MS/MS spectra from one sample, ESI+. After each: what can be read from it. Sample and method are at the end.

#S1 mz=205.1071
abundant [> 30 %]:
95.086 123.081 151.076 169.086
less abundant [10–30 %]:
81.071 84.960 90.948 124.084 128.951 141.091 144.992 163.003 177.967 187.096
Likely formula C9H16O5 ([M+H]+, ion C9H17O5+). Estimated probability 0.99. Observed at 104 s.
Peak formulas, by exact mass: 187.096: C9H15O4+ (H2O lost) | 169.086: C9H13O3+ (2 H2O lost) | 151.076: C9H11O2+ (3 H2O lost) | 141.091: C8H13O2+ (CH2O2 + H2O lost) | 123.081: C8H11O+ (CH6O4 lost) | 95.086: C7H11+ | 81.071: C6H9+
Ranked candidates for C9H16O5 [M+H]+: 4-hydroxynonanedioic acid, O=C(O)CCCCC(O)CCC(=O)O (11%) | something else (89%)

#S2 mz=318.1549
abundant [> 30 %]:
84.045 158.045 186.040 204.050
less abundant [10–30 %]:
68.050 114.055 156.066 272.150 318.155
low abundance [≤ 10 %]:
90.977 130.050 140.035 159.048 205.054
Likely formula C14H23NO7 ([M+H]+, ion C14H24NO7+). Likely class: Carboxylic acids and derivatives. Estimated probability 0.95. Observed at 120 s.
Peak formulas, by exact mass: 318.155: C14H24NO7+ (precursor) | 272.150: C13H22NO5+ (CH2O2 lost) | 204.050: C7H10NO6+ | 186.040: C7H8NO5+ | 158.045: C6H8NO4+ | 156.066: C7H10NO3+ | 140.035: C6H6NO3+ | 130.050: C5H8NO3+ | 114.055: C5H8NO2+ | 84.045: C4H6NO+ | 68.050: C4H6N+

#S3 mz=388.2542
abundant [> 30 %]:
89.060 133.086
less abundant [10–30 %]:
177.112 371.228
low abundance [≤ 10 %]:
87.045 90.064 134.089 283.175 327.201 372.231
Octaethylene glycol, OCCOCCOCCOCCOCCOCCOCCOCCO; C16H34O9, [M+NH4]+. No standard was run. Likely class: Organooxygen compounds. Estimated probability 0.90. Observed at 143 s.
Peak formulas, by exact mass: 177.112: C8H17O4+ (*CCOCCOCCOCCO) | 133.086: C6H13O3+ (*CCOCCOCCO) | 89.060: C4H9O2+ (*CCOCCO)
Ranked candidates for C16H34O9 [M+NH4]+: Octaethylene glycol, OCCOCCOCCOCCOCCOCCOCCOCCO (90%) | something else (10%)

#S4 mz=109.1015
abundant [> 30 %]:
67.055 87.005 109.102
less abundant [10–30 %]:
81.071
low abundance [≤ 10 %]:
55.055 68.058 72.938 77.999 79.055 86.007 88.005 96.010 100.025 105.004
Composition C8H13+; not identified further. May be an in-source fragment. Estimated probability 0.97. Observed at 159 s.
Peak formulas, by exact mass: 109.102: C8H13+ (precursor) | 81.071: C6H9+ (C2H4 lost) | 79.055: C6H7+ (C2H6 lost) | 67.055: C5H7+ (C3H6 lost) | 55.055: C4H7+ (C4H6 lost)

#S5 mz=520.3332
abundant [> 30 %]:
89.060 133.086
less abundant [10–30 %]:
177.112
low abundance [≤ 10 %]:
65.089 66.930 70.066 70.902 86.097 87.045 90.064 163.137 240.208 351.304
Composition C22H50NO12+; not identified further. Estimated probability 0.98. Observed at 160 s.
Peak formulas, by exact mass: 177.112: C8H17O4+ | 133.086: C6H13O3+ | 89.060: C4H9O2+ | 87.045: C4H7O2+

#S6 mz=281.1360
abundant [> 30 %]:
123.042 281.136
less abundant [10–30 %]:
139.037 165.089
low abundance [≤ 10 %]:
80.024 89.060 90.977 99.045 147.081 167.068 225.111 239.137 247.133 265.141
Composition C13H22NaO5+; not identified further. Another ion of the same compound would help confirm this. Estimated probability 0.91. Observed at 163 s.
Peak formulas, by exact mass: 281.136: C13H22NaO5+ (precursor) | 225.111: C10H18NaO4+ (C3H4O lost) | 167.068: C7H12NaO3+ | 165.089: C8H14NaO2+ | 147.081: C10H11O+ | 139.037: C5H8NaO3+ | 123.042: C5H8NaO2+ | 99.045: C5H7O2+ | 89.060: C4H9O2+

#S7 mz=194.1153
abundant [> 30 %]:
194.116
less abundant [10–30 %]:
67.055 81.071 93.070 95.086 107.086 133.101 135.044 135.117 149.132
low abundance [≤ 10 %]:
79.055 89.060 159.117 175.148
Composition C9H17NNaO2+; not identified further. Another ion of the same compound would help confirm this. Estimated probability 0.98. Observed at 249 s.
Peak formulas, by exact mass: 194.116: C9H17NNaO2+ (precursor) | 107.086: C8H11+ (CH6NNaO2 lost) | 95.086: C7H11+ (C2H6NNaO2 lost) | 93.070: C7H9+ | 81.071: C6H9+ | 79.055: C6H7+ | 67.055: C5H7+

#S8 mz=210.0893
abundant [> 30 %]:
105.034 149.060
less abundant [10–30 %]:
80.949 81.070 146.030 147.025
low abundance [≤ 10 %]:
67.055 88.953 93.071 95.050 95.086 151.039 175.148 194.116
Composition C9H17KNO2+; not identified further. Another ion of the same compound would help confirm this. Estimated probability 0.97. Observed at 256 s.
Peak formulas, by exact mass: 95.086: C7H11+ | 95.050: C6H7O+ | 93.071: C7H9+ | 81.070: C6H9+ | 67.055: C5H7+

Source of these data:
Species named by the depositors: Homo sapiens
Acquired on: Q Exactive
Study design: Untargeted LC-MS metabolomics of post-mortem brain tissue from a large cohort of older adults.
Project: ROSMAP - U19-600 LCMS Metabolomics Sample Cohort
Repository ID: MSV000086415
